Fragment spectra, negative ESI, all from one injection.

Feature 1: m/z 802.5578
728.5203 / 31 = C40H75NO8P- (C3H6O2 lost), 466.2998 / 3, 424.7003 / 2, 279.2317 / 100 = C18H31O2-, 241.2157 / 35 = C15H29O2-, 168.0426 / 2, 118.0385 / 2
[M+CH3COO]- of PC 15:0_18:2, C41H78NO8P (rule-based lipid annotation). Observed at 4.8 min. Energy setting: 30.

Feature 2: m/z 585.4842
585.4844 / 38 = C36H66NaO4- (precursor), 281.2474 / 100 = C18H33O2-
Composition C36H66NaO4-; not identified further. Another ion of the same compound would help confirm this. Observed at 2.5 min. Energy setting: 30.

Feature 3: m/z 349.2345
349.2349 / 27 = C19H34NaO4- (precursor), 281.2474 / 100 = C18H33O2- (CHNaO2 lost)
Composition C19H34NaO4-; not identified further. Another ion of the same compound would help confirm this. Observed at 2.7 min. Energy setting: 30.

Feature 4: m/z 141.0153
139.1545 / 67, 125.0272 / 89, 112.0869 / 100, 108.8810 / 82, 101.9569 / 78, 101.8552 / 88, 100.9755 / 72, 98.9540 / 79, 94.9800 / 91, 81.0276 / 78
Unknown. Observed at 4.8 min. Energy setting: 30.

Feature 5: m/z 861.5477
861.5474 / 83 = C45H82O13P- (precursor), 728.5001 / 5, 579.2928 / 7 = C27H48O11P-, 556.0170 / 5, 526.7349 / 5, 417.2397 / 7 = C21H38O6P-, 281.2478 / 100 = C18H33O2-, 241.0109 / 38 = C6H10O8P-, 233.9147 / 4, 223.0001 / 9 = C6H8O7P-, 202.8506 / 5, 152.9938 / 7, 110.9576 / 5, 96.9678 / 7, 78.9574 / 8
Level 3: PI 18:1_18:1 | C45H83O13P | [M-H]-. Double-bond positions are not determined. Observed at 4.6 min. Energy setting: 30.

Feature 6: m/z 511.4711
304.2183 / 3, 255.2317 / 100 = C16H31O2-, 254.9046 / 6, 232.9229 / 4
Composition C32H63O4-; not identified further. Observed at 2.4 min. Energy setting: 30.

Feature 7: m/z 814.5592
740.5212 / 39 = C41H75NO8P- (C3H6O2 lost), 480.3067 / 6 = C23H47NO7P-, 279.2312 / 9 = C18H31O2-, 277.2162 / 100 = C18H29O2-, 277.1812 / 2, 255.2320 / 48 = C16H31O2-, 224.0685 / 6 = C7H15NO5P-, 168.0415 / 2, 78.9573 / 5
phosphatidylcholine; PC 16:0_18:3; C42H78NO8P; [M+CH3COO]-. Observed at 4.8 min. Energy setting: 30.

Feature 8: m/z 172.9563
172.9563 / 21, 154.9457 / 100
Composition C7H3Cl2O-; not identified further. May be an in-source fragment. Observed at 2.3 min. Energy setting: 30.

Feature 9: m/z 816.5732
742.5370 / 42 = C41H77NO8P- (C3H6O2 lost), 478.2936 / 4, 303.2321 / 6 = C20H31O2-, 281.2476 / 100 = C18H33O2-, 279.2317 / 9 = C18H31O2-, 255.2318 / 7 = C16H31O2-, 253.2161 / 40 = C16H29O2-, 197.0774 / 6, 168.0413 / 2, 78.9571 / 2
Head-group and chain ions give phosphatidylcholine: PC 16:1_18:1, C42H80NO8P, [M+CH3COO]-. Observed at 5.0 min. Energy setting: 30.

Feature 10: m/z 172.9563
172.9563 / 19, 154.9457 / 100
Composition C7H3Cl2O-; not identified further. May be an in-source fragment. Observed at 2.6 min. Energy setting: 30.

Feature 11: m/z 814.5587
740.5184 / 30 = C41H75NO8P- (C3H6O2 lost), 478.2850 / 2, 304.2155 / 5, 279.2317 / 100 = C18H31O2-, 253.2164 / 42 = C16H29O2-, 168.0420 / 2, 78.9576 / 3
Lipid: PC 16:1_18:2 (C42H78NO8P, [M+CH3COO]-). Observed at 4.6 min. Energy setting: 30.

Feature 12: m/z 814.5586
740.5210 / 48 = C41H75NO8P- (C3H6O2 lost), 480.3088 / 7 = C23H47NO7P-, 279.2324 / 4 = C18H31O2-, 277.2162 / 100 = C18H29O2-, 277.1807 / 2, 255.2320 / 48 = C16H31O2-, 224.0687 / 3, 168.0419 / 2
phosphatidylcholine; PC 16:0_18:3; C42H78NO8P; [M+CH3COO]-. Observed at 4.8 min. Energy setting: 30.

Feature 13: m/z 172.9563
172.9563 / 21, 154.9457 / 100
Composition C7H3Cl2O-; not identified further. May be an in-source fragment. Observed at 2.5 min. Energy setting: 30.

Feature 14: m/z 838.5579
804.7220 / 2, 764.5217 / 56 = C43H75NO8P- (C3H6O2 lost), 480.3076 / 13 = C23H47NO7P-, 416.8508 / 2, 409.8907 / 2, 303.2328 / 3, 301.2159 / 100 = C20H29O2-, 257.2264 / 19 = C19H29-, 255.2320 / 92 = C16H31O2-, 253.2151 / 3, 224.0685 / 3, 203.0312 / 3, 168.0421 / 9 = C4H11NO4P-, 78.9576 / 4
Lipid: PC 16:0_20:5 (C44H78NO8P, [M+CH3COO]-). Observed at 4.6 min. Energy setting: 30.

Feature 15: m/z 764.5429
690.5037 / 39 = C37H73NO8P- (C3H6O2 lost), 586.0543 / 5, 584.4418 / 5 = C33H63NO5P- (C7H16O5 lost), 538.2368 / 5, 255.2319 / 86 = C16H31O2-, 227.2001 / 100 = C14H27O2-, 203.7785 / 6
PC 14:0_16:0, C38H76NO8P, [M+CH3COO]-; phosphatidylcholine by its class-specific fragments. Observed at 4.9 min. Energy setting: 30.

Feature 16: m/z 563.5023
491.2277 / 14, 463.1268 / 13, 281.2481 / 100 = C18H33O2-, 72.0272 / 12
Composition C36H67O4-; not identified further. Observed at 2.6 min. Energy setting: 30.

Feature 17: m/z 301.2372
255.2319 / 100 = C16H31O2- (CH2O2 lost), 167.1346 / 3, 147.9003 / 3, 125.8524 / 3
Composition C17H33O4-; not identified further. Class: Fatty Acyls. Observed at 2.4 min. Energy setting: 30.

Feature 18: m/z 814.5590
754.8775 / 3, 740.5223 / 57 = C41H75NO8P- (C3H6O2 lost), 502.3178 / 3, 305.2489 / 5, 279.2318 / 54 = C18H31O2-, 277.2161 / 100 = C18H29O2-, 255.2320 / 48 = C16H31O2-, 253.2154 / 24 = C16H29O2-, 227.2025 / 3, 224.0674 / 4, 201.1989 / 4, 168.0426 / 3, 78.9575 / 5
[M+CH3COO]- of PC 34:3, C42H78NO8P (rule-based lipid annotation). Observed at 4.7 min. Energy setting: 30.

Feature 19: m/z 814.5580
740.5203 / 43 = C41H75NO8P- (C3H6O2 lost), 305.2465 / 4 = C20H33O2-, 279.3317 / 2, 279.2316 / 100 = C18H31O2-, 277.2174 / 4, 255.2327 / 8 = C16H31O2-, 253.2163 / 40 = C16H29O2-, 227.2015 / 3, 168.0411 / 3, 89.8935 / 2, 79.8954 / 2
[M+CH3COO]- of PC 16:1_18:2, C42H78NO8P (rule-based lipid annotation). Double-bond positions are not determined. Observed at 4.6 min. Energy setting: 30.

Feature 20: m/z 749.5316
749.5317 / 26 = C40H78O10P- (precursor), 269.2476 / 100 = C17H33O2-, 171.0050 / 3, 152.9941 / 7, 78.9575 / 2
[M-H]- of PG 17:0_17:0, C40H79O10P (rule-based lipid annotation). Observed at 5.0 min. Energy setting: 30.

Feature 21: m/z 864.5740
790.5379 / 75 = C45H77NO8P- (C3H6O2 lost), 656.3798 / 3, 480.3062 / 14 = C23H47NO7P-, 327.2319 / 97 = C22H31O2-, 283.2417 / 39 = C21H31-, 255.2321 / 100 = C16H31O2-, 255.2035 / 3, 224.0677 / 10 = C7H15NO5P-, 203.0399 / 3, 168.0415 / 10 = C4H11NO4P-, 78.9574 / 5
Lipid: PC 16:0_22:6 (C46H80NO8P, [M+CH3COO]-). Double-bond positions are not determined. Observed at 4.8 min. Energy setting: 30.

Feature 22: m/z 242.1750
242.1751 / 100 = C13H24NO3- (precursor), 225.1484 / 33 = C13H21O3- (NH3 lost), 224.1629 / 3, 203.0370 / 2, 181.1582 / 19 = C12H21O- (CH3NO2 lost), 141.8398 / 1
Ion C13H24NO3-, likely [M-H]- of C13H25NO3; structure open. Class: Fatty Acyls. Observed at 2.9 min. Energy setting: 30.
Structure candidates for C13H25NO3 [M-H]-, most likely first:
- 0.17 13-amino-13-oxotridecanoic acid, NC(=O)CCCCCCCCCCCC(=O)O (in silico)
- 0.83 other

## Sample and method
Organism or sample type: Homo sapiens
Acquired on: Thermo Q Exactive Plus Orbitrap
Study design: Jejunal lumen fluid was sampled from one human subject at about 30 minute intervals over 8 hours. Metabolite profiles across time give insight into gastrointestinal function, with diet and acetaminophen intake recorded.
Material: jejunum lumen supernatant
Time: time point 17
Method: CSH, negative mode
Sample: factor: Time point 17
Study: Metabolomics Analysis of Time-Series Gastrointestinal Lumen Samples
